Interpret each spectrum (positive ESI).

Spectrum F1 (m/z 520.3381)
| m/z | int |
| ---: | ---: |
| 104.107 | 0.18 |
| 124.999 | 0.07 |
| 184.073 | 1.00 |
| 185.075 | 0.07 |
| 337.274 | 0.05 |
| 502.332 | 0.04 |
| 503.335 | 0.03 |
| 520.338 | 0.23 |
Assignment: Lipid: LPC 18:2 (C26H50NO7P, [M+H]+). It comes off at 6.8 min.
Peaks: 104.107 C5H14NO+ | 124.999 C2H6O4P+ | 184.073 C5H15NO4P+ | 337.274 C21H37O3+ | 520.338 precursor

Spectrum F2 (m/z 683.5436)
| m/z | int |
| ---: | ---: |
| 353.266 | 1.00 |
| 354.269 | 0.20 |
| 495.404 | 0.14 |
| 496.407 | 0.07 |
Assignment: The ion is C38H76NaO8+. (p = 0.90). It comes off at 8.4 min.
Peaks: 495.404 C28H56NaO5+

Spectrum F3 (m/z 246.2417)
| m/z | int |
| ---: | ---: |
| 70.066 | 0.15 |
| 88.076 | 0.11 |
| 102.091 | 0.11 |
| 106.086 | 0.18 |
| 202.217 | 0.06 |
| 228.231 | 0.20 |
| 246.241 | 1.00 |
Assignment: The ion is C14H32NO2+. (p = 1.00). It comes off at 5.1 min.
Peaks: 202.217 C12H28NO+ | 228.231 C14H30NO+ | 246.241 precursor

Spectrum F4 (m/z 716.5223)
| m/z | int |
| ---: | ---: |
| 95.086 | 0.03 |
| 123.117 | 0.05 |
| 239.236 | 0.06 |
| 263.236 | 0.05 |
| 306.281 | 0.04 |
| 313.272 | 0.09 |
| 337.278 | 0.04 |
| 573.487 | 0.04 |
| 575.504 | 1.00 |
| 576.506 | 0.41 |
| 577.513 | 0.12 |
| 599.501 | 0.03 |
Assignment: Lipid: PE 34:2 (C39H74NO8P, [M+H]+). It comes off at 9.6 min.
Peaks: 123.117 C9H15+ | 239.236 C16H31O+ | 263.236 C18H31O+ | 313.272 C19H37O3+ | 575.504 C37H67O4+ | 577.513 C37H69O4+

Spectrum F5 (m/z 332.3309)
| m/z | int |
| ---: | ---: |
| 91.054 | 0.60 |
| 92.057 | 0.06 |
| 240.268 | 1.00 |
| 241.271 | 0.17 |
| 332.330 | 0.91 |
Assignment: Benzyl-dimethyl-tetradecylammonium, CCCCCCCCCCCCCC[N+](C)(C)Cc1ccccc1 or a close isomer (C23H42N, [M]+). Class: Benzene and substituted derivatives. (p = 0.97). It comes off at 7.6 min.
Candidates for C23H42N [M]+, with the chance of each: Benzyl-dimethyl-tetradecylammonium, CCCCCCCCCCCCCC[N+](C)(C)Cc1ccccc1 (97%) | something else (3%)
Peaks: 91.054 C7H7+ | 240.268 C16H34N+ | 332.330 precursor

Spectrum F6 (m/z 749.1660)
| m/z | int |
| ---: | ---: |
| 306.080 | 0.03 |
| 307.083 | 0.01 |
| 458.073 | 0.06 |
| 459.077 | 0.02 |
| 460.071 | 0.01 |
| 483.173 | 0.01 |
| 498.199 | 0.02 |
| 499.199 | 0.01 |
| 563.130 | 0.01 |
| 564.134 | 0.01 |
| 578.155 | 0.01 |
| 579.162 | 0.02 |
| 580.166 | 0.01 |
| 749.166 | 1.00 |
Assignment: The ion is C37H37N2O9S3+. (p = 1.00). It comes off at 4.3 min.

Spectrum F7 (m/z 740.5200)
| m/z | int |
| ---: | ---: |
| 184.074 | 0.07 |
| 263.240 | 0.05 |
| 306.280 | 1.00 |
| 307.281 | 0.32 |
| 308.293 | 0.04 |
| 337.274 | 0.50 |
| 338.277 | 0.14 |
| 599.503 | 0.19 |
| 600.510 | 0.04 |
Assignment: The ion is C41H75NO8P+. Class: Glycerophospholipids. (p = 1.00). It comes off at 9.0 min.
Peaks: 184.074 C5H15NO4P+ | 306.280 C20H36NO+ | 308.293 C20H38NO+ | 337.274 C21H37O3+ | 599.503 C39H67O4+

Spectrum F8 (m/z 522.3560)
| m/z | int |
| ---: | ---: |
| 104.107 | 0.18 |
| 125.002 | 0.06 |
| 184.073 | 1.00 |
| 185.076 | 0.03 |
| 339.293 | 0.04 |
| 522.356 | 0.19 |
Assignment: Lipid: LPC 18:1 (C26H52NO7P, [M+H]+). It comes off at 7.2 min.
Peaks: 104.107 C5H14NO+ | 184.073 C5H15NO4P+ | 522.356 precursor

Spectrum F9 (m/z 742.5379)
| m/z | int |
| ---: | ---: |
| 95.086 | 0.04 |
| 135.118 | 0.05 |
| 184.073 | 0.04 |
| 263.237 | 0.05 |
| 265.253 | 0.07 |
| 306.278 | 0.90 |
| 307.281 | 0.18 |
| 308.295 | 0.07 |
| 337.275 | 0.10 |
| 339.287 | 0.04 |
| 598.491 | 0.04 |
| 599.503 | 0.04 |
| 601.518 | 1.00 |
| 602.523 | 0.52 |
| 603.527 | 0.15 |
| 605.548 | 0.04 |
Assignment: Level 3: PE 36:3 | C41H76NO8P | [M+H]+. It comes off at 9.8 min.
Peaks: 95.086 C7H11+ | 135.118 C10H15+ | 263.237 C18H31O+ | 265.253 C18H33O+ | 306.278 C20H36NO+ | 308.295 C20H38NO+ | 599.503 C39H67O4+ | 601.518 C39H69O4+ | 602.523 C35H73NO4P+ | 605.548 C39H73O4+

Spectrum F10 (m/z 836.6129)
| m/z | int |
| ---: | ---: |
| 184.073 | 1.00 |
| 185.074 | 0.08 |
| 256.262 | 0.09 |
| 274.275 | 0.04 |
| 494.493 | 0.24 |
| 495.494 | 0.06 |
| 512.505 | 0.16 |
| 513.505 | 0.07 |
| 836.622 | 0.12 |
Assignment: Lipid: PC 40:5 (C48H86NO8P, [M+H]+). It comes off at 9.7 min.
Peaks: 184.073 C5H15NO4P+ | 256.262 C16H34NO+ | 274.275 C16H36NO2+ | 494.493 C32H64NO2+ | 495.494 C36H63+ | 513.505 C36H65O+ | 836.622 precursor

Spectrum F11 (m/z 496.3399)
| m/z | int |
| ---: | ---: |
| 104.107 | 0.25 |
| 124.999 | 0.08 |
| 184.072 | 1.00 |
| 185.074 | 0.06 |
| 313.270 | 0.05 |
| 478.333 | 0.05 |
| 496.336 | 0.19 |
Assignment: LPC 16:0, C24H50NO7P, [M+H]+; lysophosphatidylcholine by its class-specific fragments. It comes off at 7.0 min.
Peaks: 104.107 C5H14NO+ | 124.999 C2H6O4P+ | 184.072 C5H15NO4P+ | 496.336 precursor

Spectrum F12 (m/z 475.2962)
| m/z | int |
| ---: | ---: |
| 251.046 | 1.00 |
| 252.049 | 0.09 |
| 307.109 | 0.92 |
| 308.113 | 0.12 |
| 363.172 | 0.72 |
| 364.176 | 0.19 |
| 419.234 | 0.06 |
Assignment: Ion C28H44O4P+, likely [M+H]+ of C28H43O4P; structure open. (p = 0.90). It comes off at 8.2 min.
Candidates for C28H43O4P [M+H]+, with the chance of each: bis(2,4-ditert-butylphenyl) hydrogen phosphate, CC(C)(C)c1ccc(OP(=O)(O)Oc2ccc(C(C)(C)C)cc2C(C)(C)C)c(C(C)(C)C)c1 (30%) | bis(2,6-ditert-butylphenyl) hydrogen phosphate, CC(C)(C)c1cccc(C(C)(C)C)c1OP(=O)(O)Oc1c(C(C)(C)C)cccc1C(C)(C)C (7%) | CC(C)(C)CC(C)(C)c1ccc(OP(=O)(O)Oc2ccc(C(C)(C)CC(C)(C)C)cc2)cc1 (4%) | bis(3,5-ditert-butylphenyl) hydrogen phosphate, CC(C)(C)c1cc(OP(=O)(O)Oc2cc(C(C)(C)C)cc(C(C)(C)C)c2)cc(C(C)(C)C)c1 (3%) | something else (56%)
Peaks: 251.046 C12H12O4P+ | 307.109 C16H20O4P+ | 363.172 C20H28O4P+ | 419.234 C24H36O4P+

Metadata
Source given for the study: food metagenome
MS platform: maXis
Preparation in this study: Standard ethanol extraction of food; C18 reversed-phase UHPLC; Bruker maXis Impact qTOF, positive polarity LC-MS/MS.
Sample: method: C18 UHPLC, positive mode, maXis Impact; material: cupcake, black frosting; extract: ethanol
Title: GFOP - Food - plate25 complex mixed
Repository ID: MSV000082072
